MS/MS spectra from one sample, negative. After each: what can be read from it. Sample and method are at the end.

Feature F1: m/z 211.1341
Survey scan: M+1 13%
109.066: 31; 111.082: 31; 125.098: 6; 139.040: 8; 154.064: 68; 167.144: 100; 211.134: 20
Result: C12H19O3-; most likely C12H20O3 as [M-H]-. No structure assigned. RT 0.8 min. Collision energy 77.
Fragment ions: 211.134: precursor; 167.144: C11H19O- (loss of CO2); 154.064: C8H10O3-•; 139.040: C7H7O3- (loss of C5H12); 125.098: C8H13O- (loss of C4H6O2); 111.082: C7H11O- (loss of C5H8O2); 109.066: C7H9O- (loss of C5H10O2)
Structure candidates for C12H20O3 [M-H]-, most likely first: 2-tert-butyl-5,5-dimethyl-4-oxohex-2-enoic acid, CC(C)(C)C(=O)C=C(C(=O)O)C(C)(C)C, p=0.06; 3,3-bis(2-methylpropyl)oxolane-2,5-dione, CC(C)CC1(CC(C)C)CC(=O)OC1=O, p=0.06; 3,5-ditert-butyl-5-hydroxyfuran-2-one, CC(C)(C)C1=CC(O)(C(C)(C)C)OC1=O, p=0.06; 3,4-ditert-butyloxolane-2,5-dione, CC(C)(C)C1C(=O)OC(=O)C1C(C)(C)C, p=0.03; other, p=0.79

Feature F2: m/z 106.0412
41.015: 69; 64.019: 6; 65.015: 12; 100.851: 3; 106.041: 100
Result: C5H4N3-; most likely C5H5N3 as [M-H]-. No structure assigned. RT 0.8 min. Collision energy 77.
Fragment ions: 106.041: precursor; 65.015: C3HN2- (loss of C2H3N); 64.019: C4H2N- (loss of CH2N2)
Structure candidates for C5H5N3 [M-H]-, most likely first: 5-ethynyl-1H-imidazol-2-amine, C#Cc1cnc(N)[nH]1, p=0.11; CC(CC#N)=NC#N (in silico), p=0.04; other, p=0.85

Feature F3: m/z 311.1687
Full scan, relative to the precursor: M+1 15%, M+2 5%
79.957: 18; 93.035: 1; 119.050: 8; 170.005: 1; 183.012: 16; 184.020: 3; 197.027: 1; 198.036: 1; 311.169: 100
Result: C17H27O3S-; most likely C17H28O3S as [M-H]-. No structure assigned. RT 0.8 min. Collision energy 77.
Fragment ions: 311.169: precursor; 197.027: C9H9O3S- (loss of C8H18); 184.020: C8H8O3S-•; 183.012: C8H7O3S- (loss of C9H20); 119.050: C8H7O- (loss of C9H20O2S); 93.035: C6H5O-
Structure candidates for C17H28O3S [M-H]-, most likely first: 4-undecan-3-ylbenzenesulfonic acid, CCCCCCCCC(CC)c1ccc(S(=O)(=O)O)cc1, p=0.14; 4-undecan-2-ylbenzenesulfonic acid, CCCCCCCCCC(C)c1ccc(S(=O)(=O)O)cc1, p=0.08; other, p=0.78

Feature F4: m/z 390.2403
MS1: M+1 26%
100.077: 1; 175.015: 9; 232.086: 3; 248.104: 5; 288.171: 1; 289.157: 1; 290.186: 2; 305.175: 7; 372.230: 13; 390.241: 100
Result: C21H32N3O4-; most likely C21H33N3O4 as [M-H]-. No structure assigned. RT 0.8 min. Collision energy 77.
Fragment ions: 390.241: precursor; 372.230: C21H30N3O3- (loss of H2O); 305.175: C16H23N3O3-•; 289.157: C16H21N2O3- (loss of C5H11NO); 248.104: C12H14N3O3- (loss of C9H18O); 232.086: C12H12N2O3-•; 100.077: C5H10NO-
Structure candidates for C21H33N3O4 [M-H]-, most likely first: CC(C)(C)C(=O)Nc1cc(NC(=O)C(C)(C)C)c(O)c(NC(=O)C(C)(C)C)c1 (in silico), p=0.14; CC(C)(C)NC(=O)c1cc(NC(=O)C(C)(C)C)c(O)c(NC(=O)C(C)(C)C)c1, p=0.06; CC(C)(C)NC(=O)c1cc(NC(=O)C(C)(C)C)cc(NC(=O)C(C)(C)C)c1O, p=0.03; other, p=0.77

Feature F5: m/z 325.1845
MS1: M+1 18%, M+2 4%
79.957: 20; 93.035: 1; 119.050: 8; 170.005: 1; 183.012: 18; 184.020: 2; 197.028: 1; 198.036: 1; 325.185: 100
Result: C18H29O3S-; most likely C18H30O3S as [M-H]-. No structure assigned. Class: Benzene and substituted derivatives. RT 0.8 min. Collision energy 77.
Fragment ions: 325.185: precursor; 197.028: C9H9O3S- (loss of C9H20); 184.020: C8H8O3S-•; 183.012: C8H7O3S- (loss of C10H22); 119.050: C8H7O-; 93.035: C6H5O-
Structure candidates for C18H30O3S [M-H]-, most likely first: 4-dodecan-3-ylbenzenesulfonic acid, CCCCCCCCCC(CC)c1ccc(S(=O)(=O)O)cc1, p=0.14; 2-dodecan-3-ylbenzenesulfonic acid, CCCCCCCCCC(CC)c1ccccc1S(=O)(=O)O, p=0.05; 4-dodecan-2-ylbenzenesulfonic acid, CCCCCCCCCCC(C)c1ccc(S(=O)(=O)O)cc1, p=0.05; other, p=0.76

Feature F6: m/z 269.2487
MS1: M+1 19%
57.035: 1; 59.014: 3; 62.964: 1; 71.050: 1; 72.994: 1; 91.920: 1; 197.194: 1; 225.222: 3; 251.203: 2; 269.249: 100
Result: The ion is C17H33O2-. Possibly formed in the source. RT 0.8 min. Collision energy 77.
Fragment ions: 269.249: precursor; 225.222: C15H29O- (loss of C2H4O); 71.050: C4H7O- (loss of C13H26O); 59.014: C2H3O2-; 57.035: C3H5O-

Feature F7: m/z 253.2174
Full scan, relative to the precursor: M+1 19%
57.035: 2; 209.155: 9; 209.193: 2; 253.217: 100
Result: The ion is C16H29O2-. Possibly formed in the source. RT 0.8 min. Collision energy 77.
Fragment ions: 253.217: precursor; 209.155: C13H21O2- (loss of C3H8); 57.035: C3H5O- (loss of C13H24O)

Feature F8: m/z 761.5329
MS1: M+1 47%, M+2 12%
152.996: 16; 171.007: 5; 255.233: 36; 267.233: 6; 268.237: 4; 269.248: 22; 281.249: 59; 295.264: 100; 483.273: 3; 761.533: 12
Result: Lipid: PG 35:1 (C41H79O10P, [M-H]-). RT 0.8 min. Collision energy 77.
Fragment ions: 761.533: precursor; 295.264: C19H35O2-; 281.249: C18H33O2-; 269.248: C17H33O2-; 267.233: C17H31O2-; 255.233: C16H31O2-; 171.007: C3H8O6P-; 152.996: C3H6O5P-

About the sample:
Species: Escherichia coli
Mass spectrometer: Thermo Orbitrap Exploris 240
Treatment: untreated growth control
Time: 2 h
Strain: clinical isolate
Material: bacterial cell pellet
Run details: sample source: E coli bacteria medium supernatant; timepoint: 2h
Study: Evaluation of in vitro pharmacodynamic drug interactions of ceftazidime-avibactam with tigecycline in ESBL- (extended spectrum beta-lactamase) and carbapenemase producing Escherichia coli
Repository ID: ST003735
